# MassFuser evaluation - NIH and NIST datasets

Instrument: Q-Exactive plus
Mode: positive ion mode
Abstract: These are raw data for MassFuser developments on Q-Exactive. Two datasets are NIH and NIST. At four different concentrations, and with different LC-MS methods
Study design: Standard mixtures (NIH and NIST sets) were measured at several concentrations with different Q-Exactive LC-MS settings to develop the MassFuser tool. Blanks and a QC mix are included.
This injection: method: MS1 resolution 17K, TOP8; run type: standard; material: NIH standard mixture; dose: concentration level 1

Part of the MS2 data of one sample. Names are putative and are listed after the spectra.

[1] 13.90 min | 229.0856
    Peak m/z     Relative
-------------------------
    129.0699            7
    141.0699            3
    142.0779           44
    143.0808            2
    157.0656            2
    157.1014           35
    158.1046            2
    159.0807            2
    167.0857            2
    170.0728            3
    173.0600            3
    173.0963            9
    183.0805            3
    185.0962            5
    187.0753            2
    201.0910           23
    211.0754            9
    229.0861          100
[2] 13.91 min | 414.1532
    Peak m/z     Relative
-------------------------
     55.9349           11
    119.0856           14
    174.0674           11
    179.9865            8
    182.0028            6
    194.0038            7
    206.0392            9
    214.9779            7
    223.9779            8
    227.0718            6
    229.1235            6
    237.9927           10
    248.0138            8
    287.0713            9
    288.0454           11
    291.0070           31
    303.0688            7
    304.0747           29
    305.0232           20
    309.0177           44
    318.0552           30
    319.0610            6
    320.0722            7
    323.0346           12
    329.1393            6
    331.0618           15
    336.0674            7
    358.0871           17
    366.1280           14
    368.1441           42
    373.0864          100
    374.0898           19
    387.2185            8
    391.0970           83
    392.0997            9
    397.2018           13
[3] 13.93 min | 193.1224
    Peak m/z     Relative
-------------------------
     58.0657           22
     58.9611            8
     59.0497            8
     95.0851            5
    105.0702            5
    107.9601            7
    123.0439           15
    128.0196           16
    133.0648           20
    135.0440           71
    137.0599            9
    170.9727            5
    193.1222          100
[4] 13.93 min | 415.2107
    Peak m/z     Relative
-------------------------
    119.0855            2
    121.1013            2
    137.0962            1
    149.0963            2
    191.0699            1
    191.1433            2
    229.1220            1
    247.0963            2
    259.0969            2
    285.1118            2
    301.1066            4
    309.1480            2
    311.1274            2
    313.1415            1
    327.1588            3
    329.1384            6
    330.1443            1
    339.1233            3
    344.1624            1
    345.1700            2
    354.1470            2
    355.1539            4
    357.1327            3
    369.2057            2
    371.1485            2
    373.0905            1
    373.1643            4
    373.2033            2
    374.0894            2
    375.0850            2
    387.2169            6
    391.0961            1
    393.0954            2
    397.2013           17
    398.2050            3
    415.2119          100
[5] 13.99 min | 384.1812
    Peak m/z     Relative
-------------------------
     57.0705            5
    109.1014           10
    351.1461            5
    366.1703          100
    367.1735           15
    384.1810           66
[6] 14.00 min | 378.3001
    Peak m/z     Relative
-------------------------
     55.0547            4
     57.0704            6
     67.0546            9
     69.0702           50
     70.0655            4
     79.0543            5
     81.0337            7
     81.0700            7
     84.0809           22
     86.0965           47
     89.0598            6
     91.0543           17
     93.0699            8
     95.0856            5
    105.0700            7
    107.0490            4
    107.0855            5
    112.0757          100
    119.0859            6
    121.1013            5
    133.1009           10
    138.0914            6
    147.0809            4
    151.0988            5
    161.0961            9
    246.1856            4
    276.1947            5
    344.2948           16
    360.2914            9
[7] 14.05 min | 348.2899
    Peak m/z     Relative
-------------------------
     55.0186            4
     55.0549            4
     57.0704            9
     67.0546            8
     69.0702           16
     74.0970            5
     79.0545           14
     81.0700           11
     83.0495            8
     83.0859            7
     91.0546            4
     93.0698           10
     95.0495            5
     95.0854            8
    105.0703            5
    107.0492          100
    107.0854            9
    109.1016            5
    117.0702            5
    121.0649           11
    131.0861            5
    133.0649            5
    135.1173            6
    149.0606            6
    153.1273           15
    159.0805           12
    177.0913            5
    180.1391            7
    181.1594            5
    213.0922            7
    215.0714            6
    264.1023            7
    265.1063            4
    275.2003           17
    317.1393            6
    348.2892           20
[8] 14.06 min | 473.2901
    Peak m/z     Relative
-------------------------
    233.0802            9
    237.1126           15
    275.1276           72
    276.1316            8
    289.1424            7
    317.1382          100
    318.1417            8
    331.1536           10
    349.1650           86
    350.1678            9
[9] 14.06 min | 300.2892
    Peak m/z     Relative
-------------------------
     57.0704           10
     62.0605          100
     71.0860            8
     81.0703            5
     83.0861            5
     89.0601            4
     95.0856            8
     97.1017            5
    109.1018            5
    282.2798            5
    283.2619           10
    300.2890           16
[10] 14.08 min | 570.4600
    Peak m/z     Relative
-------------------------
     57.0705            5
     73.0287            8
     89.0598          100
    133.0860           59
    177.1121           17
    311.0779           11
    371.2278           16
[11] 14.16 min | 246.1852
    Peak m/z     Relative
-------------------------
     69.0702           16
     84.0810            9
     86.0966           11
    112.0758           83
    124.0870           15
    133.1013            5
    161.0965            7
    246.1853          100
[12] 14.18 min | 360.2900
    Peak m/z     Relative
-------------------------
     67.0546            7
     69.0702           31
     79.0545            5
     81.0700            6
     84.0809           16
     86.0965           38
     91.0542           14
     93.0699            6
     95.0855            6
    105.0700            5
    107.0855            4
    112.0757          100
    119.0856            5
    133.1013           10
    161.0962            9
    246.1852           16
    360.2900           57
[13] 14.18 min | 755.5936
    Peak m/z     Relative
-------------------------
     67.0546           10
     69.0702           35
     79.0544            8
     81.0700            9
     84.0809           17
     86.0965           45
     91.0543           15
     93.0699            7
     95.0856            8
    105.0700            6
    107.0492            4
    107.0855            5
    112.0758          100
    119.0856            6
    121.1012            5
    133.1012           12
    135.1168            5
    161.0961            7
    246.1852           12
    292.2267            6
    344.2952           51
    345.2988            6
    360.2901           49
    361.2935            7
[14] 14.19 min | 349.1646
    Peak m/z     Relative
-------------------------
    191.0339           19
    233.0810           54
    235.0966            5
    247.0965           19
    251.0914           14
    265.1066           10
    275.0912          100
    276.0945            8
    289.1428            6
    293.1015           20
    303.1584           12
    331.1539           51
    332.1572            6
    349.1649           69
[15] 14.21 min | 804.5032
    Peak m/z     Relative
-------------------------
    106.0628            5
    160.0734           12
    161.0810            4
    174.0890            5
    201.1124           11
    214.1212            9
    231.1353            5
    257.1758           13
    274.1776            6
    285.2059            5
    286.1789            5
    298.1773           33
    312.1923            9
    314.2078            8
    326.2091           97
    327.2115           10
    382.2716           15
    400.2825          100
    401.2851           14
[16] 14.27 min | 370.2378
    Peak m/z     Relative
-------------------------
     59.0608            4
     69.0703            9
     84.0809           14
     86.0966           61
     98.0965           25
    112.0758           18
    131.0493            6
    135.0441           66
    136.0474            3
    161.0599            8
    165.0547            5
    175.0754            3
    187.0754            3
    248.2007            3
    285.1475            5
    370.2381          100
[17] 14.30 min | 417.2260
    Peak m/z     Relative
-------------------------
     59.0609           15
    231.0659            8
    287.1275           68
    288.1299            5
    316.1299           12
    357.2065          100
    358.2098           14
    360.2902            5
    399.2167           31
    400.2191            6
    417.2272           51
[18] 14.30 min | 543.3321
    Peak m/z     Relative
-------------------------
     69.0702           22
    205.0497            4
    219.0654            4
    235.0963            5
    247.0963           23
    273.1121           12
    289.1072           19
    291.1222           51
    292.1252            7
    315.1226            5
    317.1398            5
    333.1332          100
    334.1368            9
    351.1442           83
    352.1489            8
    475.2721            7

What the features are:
1 (229.0856): Level 3: C14H12O3 | [M+H]+ | trioxsalen or isomer | Cc1cc2cc3c(C)cc(=O)oc3c(C)c2o1.
Fragment ions: 129.0699 = C10H9+ (C4H4O3 lost) | 142.0779 = C11H10+• | 157.1014 = C12H13+ (C2O3 lost) | 173.0963 = C12H13O+ (C2O2 lost) | 185.0962 = C13H13O+ (CO2 lost) | 201.0910 = C13H13O2+ (CO lost) | 229.0861 = C14H13O3+ precursor
2 (414.1532): No confident match or formula.
3 (193.1224): Ion formula C12H17O2+; adduct and structure open.
Fragment ions: 59.0497 = C3H7O+ (C9H10O lost) | 95.0851 = C7H11+ (C5H6O2 lost) | 105.0702 = C8H9+ (C4H8O2 lost) | 123.0439 = C7H7O2+ (C5H10 lost) | 133.0648 = C9H9O+ (C3H8O lost) | 135.0440 = C8H7O2+ (C4H10 lost) | 137.0599 = C8H9O2+ (C4H8 lost) | 193.1222 = C12H17O2+ precursor
Ranked candidates for C12H16O2 [M+H]+: 8% 2-propyl-2,3-dihydro-1H-indene-5,6-diol, CCCC1Cc2cc(O)c(O)cc2C1 | 7% 2-Ethoxy-1-methoxy-4-(1-propenyl)benzene, CC=Cc1ccc(OC)c(OCC)c1 | 7% 5-(3-methylbutyl)-1,3-benzodioxole, CC(C)CCc1ccc2c(c1)OCO2 | 4% 4-methyl-3-pent-1-enylbenzene-1,2-diol, CCCC=Cc1c(C)ccc(O)c1O | 74% none of these
4 (415.2107): C24H30O6, [M+H]+: Myrtucommulone B or an isomer (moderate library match). CC(C)C(=O)c1c(O)cc(O)c2c1OC1=C(C(=O)C(C)(C)C(=O)C1(C)C)C2C(C)C.
Fragment ions: 191.0699 = C11H11O3+ | 229.1220 = C15H17O2+ (C9H14O4 lost) | 259.0969 = C15H15O4+ (C9H16O2 lost) | 285.1118 = C17H17O4+ (C7H14O2 lost) | 301.1066 = C17H17O5+ (C7H14O lost) | 309.1480 = C20H21O3+ (C4H10O3 lost) | 311.1274 = C19H19O4+ (C5H12O2 lost) | 327.1588 = C20H23O4+ (C4H8O2 lost) | 329.1384 = C19H21O5+ (C5H10O lost) | 345.1700 = C20H25O5+ (C4H6O lost) | 354.1470 = C21H22O5+• | 355.1539 = C21H23O5+ (C3H8O lost) | 357.1327 = C20H21O6+ (C4H10 lost) | 369.2057 = C23H29O4+ (CH2O2 lost) | 371.1485 = C21H23O6+ (C3H8 lost) | 373.1643 = C21H25O6+ (C3H6 lost) | 387.2169 = C23H31O5+ (CO lost) | 397.2013 = C24H29O5+ (H2O lost) | 415.2119 = C24H31O6+ precursor
5 (384.1812): C22H26NO5+ fits the precursor and fragments; [M+H]+ of C22H25NO5. Structure not assigned.
Fragment ions: 57.0705 = C4H9+ | 109.1014 = C8H13+ | 366.1703 = C22H24NO4+ (H2O lost) | 384.1810 = C22H26NO5+ precursor
6 (378.3001): Ion formula C23H40NO3+; adduct and structure open. (p = 0.99).
Fragment ions: 55.0547 = C4H7+ | 57.0704 = C4H9+ | 67.0546 = C5H7+ | 69.0702 = C5H9+ | 70.0655 = C4H8N+ | 79.0543 = C6H7+ | 81.0337 = C5H5O+ | 81.0700 = C6H9+ | 84.0809 = C5H10N+ | 86.0965 = C5H12N+ | 91.0543 = C7H7+ | 93.0699 = C7H9+ | 95.0856 = C7H11+ | 105.0700 = C8H9+ | 107.0490 = C7H7O+ | 107.0855 = C8H11+ | 112.0757 = C6H10NO+ | 119.0859 = C9H11+ | 121.1013 = C9H13+ | 133.1009 = C10H13+ | 138.0914 = C8H12NO+ | 147.0809 = C10H11O+ | 161.0961 = C11H13O+ | 246.1856 = C16H24NO+ (C7H16O2 lost) | 276.1947 = C17H26NO2+ (C6H14O lost) | 360.2914 = C23H38NO2+ (H2O lost)
7 (348.2899): Ion formula C22H38NO2+; adduct and structure open.
Fragment ions: 55.0186 = C3H3O+ | 55.0549 = C4H7+ | 57.0704 = C4H9+ | 67.0546 = C5H7+ | 69.0702 = C5H9+ | 74.0970 = C4H12N+ | 79.0545 = C6H7+ | 81.0700 = C6H9+ | 83.0495 = C5H7O+ | 83.0859 = C6H11+ | 91.0546 = C7H7+ | 93.0698 = C7H9+ | 95.0495 = C6H7O+ | 95.0854 = C7H11+ | 105.0703 = C8H9+ | 107.0492 = C7H7O+ | 107.0854 = C8H11+ | 109.1016 = C8H13+ | 117.0702 = C9H9+ | 121.0649 = C8H9O+ | 131.0861 = C10H11+ | 133.0649 = C9H9O+ | 135.1173 = C10H15+ | 149.0606 = C9H9O2+ (C13H29N lost) | 153.1273 = C10H17O+ (C12H21NO lost) | 159.0805 = C11H11O+ (C11H27NO lost) | 177.0913 = C11H13O2+ (C11H25N lost) | 180.1391 = C11H18NO+ (C11H20O lost) | 181.1594 = C12H21O+ (C10H17NO lost) | 275.2003 = C18H27O2+ (C4H11N lost) | 348.2892 = C22H38NO2+ precursor
8 (473.2901): Ion formula C28H41O6+; adduct and structure open. (p = 0.98).
Fragment ions: 233.0802 = C13H13O4+ | 237.1126 = C13H17O4+ | 275.1276 = C16H19O4+ (C12H22O2 lost) | 289.1424 = C17H21O4+ (C11H20O2 lost) | 317.1382 = C18H21O5+ (C10H20O lost) | 331.1536 = C19H23O5+ (C9H18O lost) | 349.1650 = C19H25O6+ (C9H16 lost)
9 (300.2892): Putatively Palmitoylethanolamide (C18H37NO2, [M+H]+): C(CCCCCC)CCCCCCCCC(=O)NCCO Lipid shorthand: NAE 16:0. Chain, branch and double-bond positions are not determined.
Fragment ions: 57.0704 = C4H9+ | 62.0605 = C2H8NO+ | 71.0860 = C5H11+ | 81.0703 = C6H9+ | 83.0861 = C6H11+ | 95.0856 = C7H11+ | 97.1017 = C7H13+ | 109.1018 = C8H13+ (C10H25NO2 lost) | 282.2798 = C18H36NO+ (H2O lost) | 283.2619 = C18H35O2+ (NH3 lost) | 300.2890 = C18H38NO2+ precursor
10 (570.4600): Ion C29H64NO9+, likely [M+NH4]+ of C29H60O9; structure open. Likely class: Organooxygen compounds.
Fragment ions: 57.0705 = C4H9+ | 73.0287 = C3H5O2+ | 89.0598 = C4H9O2+ | 133.0860 = C6H13O3+ | 177.1121 = C8H17O4+ | 371.2278 = C16H35O9+ (C13H29N lost)
Ranked candidates for C29H60O9 [M+NH4]+: 26% CCCCCCCCCCCC(C)OCCOCCOCCOCCOCCOCCOCCOCCO | 14% CCCCCCCCCCCCCOCCOCCOCCOCCOCCOCCOCCOCCO | 4% CCCCCCCCCCC(CC)OCCOCCOCCOCCOCCOCCOCCOCCO (in silico) | 3% CCCCCCC(CCCCCC)OCCOCCOCCOCCOCCOCCOCCOCCO (in silico) | 53% none of these
11 (246.1852): Ion formula C16H24NO+; adduct and structure open. Likely class: Piperidines. (p = 0.91) Possibly an in-source product of 12.
Fragment ions: 69.0702 = C5H9+ (C11H15NO lost) | 84.0810 = C5H10N+ (C11H14O lost) | 86.0966 = C5H12N+ (C11H12O lost) | 112.0758 = C6H10NO+ (C10H14 lost) | 133.1013 = C10H13+ (C6H11NO lost) | 161.0965 = C11H13O+ (C5H11N lost) | 246.1853 = C16H24NO+ precursor
12 (360.2900): Ion formula C23H38NO2+; adduct and structure open. (p = 0.98).
Fragment ions: 67.0546 = C5H7+ | 69.0702 = C5H9+ | 79.0545 = C6H7+ | 81.0700 = C6H9+ | 84.0809 = C5H10N+ | 86.0965 = C5H12N+ | 91.0542 = C7H7+ | 93.0699 = C7H9+ | 95.0855 = C7H11+ | 105.0700 = C8H9+ | 107.0855 = C8H11+ | 112.0757 = C6H10NO+ | 119.0856 = C9H11+ | 133.1013 = C10H13+ | 161.0962 = C11H13O+ (C12H25NO lost) | 246.1852 = C16H24NO+ (C7H14O lost) | 360.2900 = C23H38NO2+ precursor
13 (755.5936): Ion formula C46H79N2O6+; adduct and structure open. (p = 0.91).
Fragment ions: 67.0546 = C5H7+ | 69.0702 = C5H9+ | 79.0544 = C6H7+ | 81.0700 = C6H9+ | 84.0809 = C5H10N+ | 86.0965 = C5H12N+ | 91.0543 = C7H7+ | 93.0699 = C7H9+ | 95.0856 = C7H11+ | 105.0700 = C8H9+ | 107.0492 = C7H7O+ | 107.0855 = C8H11+ | 112.0758 = C6H10NO+ | 119.0856 = C9H11+ | 121.1012 = C9H13+ | 133.1012 = C10H13+ | 135.1168 = C10H15+ | 161.0961 = C11H13O+ | 246.1852 = C16H24NO+ | 292.2267 = C18H30NO2+ | 344.2952 = C23H38NO+ | 360.2901 = C23H38NO2+
14 (349.1646): Ion formula C19H25O6+; adduct and structure open.
Fragment ions: 191.0339 = C10H7O4+ (C9H18O2 lost) | 233.0810 = C13H13O4+ (C6H12O2 lost) | 235.0966 = C13H15O4+ (C6H10O2 lost) | 247.0965 = C14H15O4+ (C5H10O2 lost) | 251.0914 = C13H15O5+ (C6H10O lost) | 265.1066 = C14H17O5+ (C5H8O lost) | 275.0912 = C15H15O5+ (C4H10O lost) | 289.1428 = C17H21O4+ (C2H4O2 lost) | 293.1015 = C15H17O6+ (C4H8 lost) | 303.1584 = C18H23O4+ (CH2O2 lost) | 331.1539 = C19H23O5+ (H2O lost) | 349.1649 = C19H25O6+ precursor
15 (804.5032): No confident match or formula.
16 (370.2378): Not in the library, but it fragments like Piperolein B (O=C(CCCCCCC=Cc1ccc2c(c1)OCO2)N1CCCCC1) offset by +26.0157 = +C2H2. So [M+H]+ of C23H31NO3. Suggests C2H2 more (two carbons and a double bond). The link is tentative.
Fragment ions: 69.0703 = C5H9+ | 84.0809 = C5H10N+ | 86.0966 = C5H12N+ | 98.0965 = C6H12N+ | 112.0758 = C6H10NO+ | 131.0493 = C9H7O+ | 135.0441 = C8H7O2+ | 161.0599 = C10H9O2+ | 175.0754 = C11H11O2+ (C12H21NO lost) | 187.0754 = C12H11O2+ (C11H21NO lost) | 248.2007 = C16H26NO+ (C7H6O2 lost) | 285.1475 = C18H21O3+ (C5H11N lost) | 370.2381 = C23H32NO3+ precursor
17 (417.2260): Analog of 3-(5-hydroxy-2,2,7,8-tetramethyl-6-oxo-7,8-dihydropyrano[3,2-g]chromen-10-yl)hexanoic acid (CCCC(CC(=O)O)c1c2c(c(O)c3c1OC(C)C(C)C3=O)C=CC(C)(C)O2); mass difference +28.0313, +C2H4. Likely C24H32O6, observed as [M+H]+. Treat the relationship as a lead only.
Fragment ions: 231.0659 = C13H11O4+ (C11H22O2 lost) | 287.1275 = C17H19O4+ (C7H14O2 lost) | 357.2065 = C22H29O4+ (C2H4O2 lost) | 399.2167 = C24H31O5+ (H2O lost) | 417.2272 = C24H33O6+ precursor
18 (543.3321): Ion C32H47O7+, likely [M+H]+ of C32H46O7; structure open. (p = 0.98).
Fragment ions: 69.0702 = C5H9+ | 205.0497 = C11H9O4+ | 219.0654 = C12H11O4+ | 235.0963 = C13H15O4+ | 247.0963 = C14H15O4+ | 273.1121 = C16H17O4+ | 289.1072 = C16H17O5+ | 291.1222 = C16H19O5+ | 315.1226 = C18H19O5+ | 317.1398 = C18H21O5+ | 333.1332 = C18H21O6+ | 351.1442 = C18H23O7+ (C14H24 lost)
